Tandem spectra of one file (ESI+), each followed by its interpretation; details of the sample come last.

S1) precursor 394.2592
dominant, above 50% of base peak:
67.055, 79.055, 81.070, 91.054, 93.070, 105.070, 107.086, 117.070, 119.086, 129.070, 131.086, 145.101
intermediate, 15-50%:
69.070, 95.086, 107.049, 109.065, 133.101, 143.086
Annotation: Ion formula C22H36NO5+; adduct and structure open. Eluted at 3.7 min.
Fragment ions: 143.086 = C11H11+ | 129.070 = C10H9+ | 119.086 = C9H11+ | 117.070 = C9H9+ | 109.065 = C7H9O+ | 107.086 = C8H11+ | 107.049 = C7H7O+ | 105.070 = C8H9+ | 95.086 = C7H11+ | 93.070 = C7H9+ | 91.054 = C7H7+ | 81.070 = C6H9+ | 79.055 = C6H7+ | 69.070 = C5H9+ | 67.055 = C5H7+

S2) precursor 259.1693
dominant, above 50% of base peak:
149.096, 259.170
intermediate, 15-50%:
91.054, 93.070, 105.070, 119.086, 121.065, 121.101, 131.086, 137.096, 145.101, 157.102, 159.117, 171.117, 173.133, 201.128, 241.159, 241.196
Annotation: Ion formula C17H23O2+; adduct and structure open. Eluted at 3.7 min.
Fragment ions: 259.170 = C17H23O2+ precursor | 241.159 = C17H21O+ (loss of H2O) | 201.128 = C14H17O+ (loss of C3H6O) | 173.133 = C13H17+ (loss of C4H6O2) | 171.117 = C13H15+ (loss of C4H8O2) | 159.117 = C12H15+ | 157.102 = C12H13+ | 149.096 = C10H13O+ | 137.096 = C9H13O+ | 121.065 = C8H9O+ | 119.086 = C9H11+ | 105.070 = C8H9+ | 93.070 = C7H9+ | 91.054 = C7H7+

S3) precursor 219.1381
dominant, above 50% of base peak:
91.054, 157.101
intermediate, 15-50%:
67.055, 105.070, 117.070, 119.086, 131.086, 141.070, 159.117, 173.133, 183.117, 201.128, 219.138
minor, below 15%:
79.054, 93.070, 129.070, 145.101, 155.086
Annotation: Ion formula C14H19O2+; adduct and structure open. Eluted at 3.7 min.
Fragment ions: 219.138 = C14H19O2+ precursor | 201.128 = C14H17O+ (loss of H2O) | 183.117 = C14H15+ (loss of 2 H2O) | 173.133 = C13H17+ (loss of CH2O2) | 159.117 = C12H15+ (loss of C2H4O2) | 157.101 = C12H13+ (loss of C2H6O2) | 155.086 = C12H11+ (loss of C2H8O2) | 141.070 = C11H9+ (loss of C3H10O2) | 129.070 = C10H9+ (loss of C4H10O2) | 119.086 = C9H11+ | 117.070 = C9H9+ | 105.070 = C8H9+ | 93.070 = C7H9+ | 91.054 = C7H7+ | 79.054 = C6H7+ | 67.055 = C5H7+

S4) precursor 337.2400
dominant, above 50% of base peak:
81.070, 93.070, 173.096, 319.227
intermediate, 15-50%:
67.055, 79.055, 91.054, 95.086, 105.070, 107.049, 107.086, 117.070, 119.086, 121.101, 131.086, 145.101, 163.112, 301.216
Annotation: Ion formula C20H33O4+; adduct and structure open. Eluted at 3.6 min.
Fragment ions: 319.227 = C20H31O3+ (loss of H2O) | 301.216 = C20H29O2+ (loss of 2 H2O) | 173.096 = C12H13O+ | 163.112 = C11H15O+ | 119.086 = C9H11+ | 117.070 = C9H9+ | 107.086 = C8H11+ | 107.049 = C7H7O+ | 105.070 = C8H9+ | 95.086 = C7H11+ | 93.070 = C7H9+ | 91.054 = C7H7+ | 81.070 = C6H9+ | 79.055 = C6H7+ | 67.055 = C5H7+

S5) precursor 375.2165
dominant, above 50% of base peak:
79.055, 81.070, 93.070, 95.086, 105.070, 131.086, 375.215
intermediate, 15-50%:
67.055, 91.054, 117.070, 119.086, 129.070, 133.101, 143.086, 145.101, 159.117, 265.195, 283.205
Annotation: Ion formula C22H31O5+; adduct and structure open. Eluted at 3.6 min.
Fragment ions: 375.215 = C22H31O5+ precursor | 283.205 = C20H27O+ (loss of C2H4O4) | 265.195 = C20H25+ | 159.117 = C12H15+ | 143.086 = C11H11+ | 129.070 = C10H9+ | 119.086 = C9H11+ | 117.070 = C9H9+ | 105.070 = C8H9+ | 95.086 = C7H11+ | 93.070 = C7H9+ | 91.054 = C7H7+ | 81.070 = C6H9+ | 79.055 = C6H7+ | 67.055 = C5H7+

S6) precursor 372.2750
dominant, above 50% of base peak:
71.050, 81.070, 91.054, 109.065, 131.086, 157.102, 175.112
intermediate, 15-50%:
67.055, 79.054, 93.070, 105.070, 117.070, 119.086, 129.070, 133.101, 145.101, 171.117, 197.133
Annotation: Ion C20H38NO5+, likely [M+NH4]+ of C20H34O5; structure open. Eluted at 3.7 min.
Fragment ions: 197.133 = C15H17+ | 175.112 = C12H15O+ | 171.117 = C13H15+ | 157.102 = C12H13+ | 129.070 = C10H9+ | 119.086 = C9H11+ | 117.070 = C9H9+ | 109.065 = C7H9O+ | 105.070 = C8H9+ | 93.070 = C7H9+ | 91.054 = C7H7+ | 81.070 = C6H9+ | 79.054 = C6H7+ | 71.050 = C4H7O+ | 67.055 = C5H7+

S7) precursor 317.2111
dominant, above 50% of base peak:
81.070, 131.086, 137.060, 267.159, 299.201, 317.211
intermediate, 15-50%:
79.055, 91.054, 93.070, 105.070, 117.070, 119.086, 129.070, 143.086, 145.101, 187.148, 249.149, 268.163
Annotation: Ion formula C20H29O3+; adduct and structure open. Eluted at 3.6 min.
Fragment ions: 317.211 = C20H29O3+ precursor | 299.201 = C20H27O2+ (loss of H2O) | 249.149 = C15H21O3+ (loss of C5H8) | 187.148 = C14H19+ | 143.086 = C11H11+ | 137.060 = C8H9O2+ | 129.070 = C10H9+ | 119.086 = C9H11+ | 117.070 = C9H9+ | 105.070 = C8H9+ | 93.070 = C7H9+ | 91.054 = C7H7+ | 81.070 = C6H9+ | 79.055 = C6H7+

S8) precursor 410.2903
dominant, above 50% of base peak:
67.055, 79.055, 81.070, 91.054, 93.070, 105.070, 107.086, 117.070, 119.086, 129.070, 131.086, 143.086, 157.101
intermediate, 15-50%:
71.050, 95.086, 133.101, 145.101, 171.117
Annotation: Ion formula C23H40NO5+; adduct and structure open. Eluted at 3.7 min.
Fragment ions: 171.117 = C13H15+ | 157.101 = C12H13+ | 143.086 = C11H11+ | 129.070 = C10H9+ | 119.086 = C9H11+ | 117.070 = C9H9+ | 107.086 = C8H11+ | 105.070 = C8H9+ | 95.086 = C7H11+ | 93.070 = C7H9+ | 91.054 = C7H7+ | 81.070 = C6H9+ | 79.055 = C6H7+ | 71.050 = C4H7O+ | 67.055 = C5H7+

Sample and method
Source given for the study: environmental samples
Acquired on: Q Exactive
Study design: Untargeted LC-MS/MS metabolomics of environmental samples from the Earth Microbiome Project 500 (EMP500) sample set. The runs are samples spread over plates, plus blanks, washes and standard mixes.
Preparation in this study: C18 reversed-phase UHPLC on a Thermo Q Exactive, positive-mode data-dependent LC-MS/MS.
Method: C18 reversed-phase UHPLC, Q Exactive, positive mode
Project: EMP 500 Metabolomics
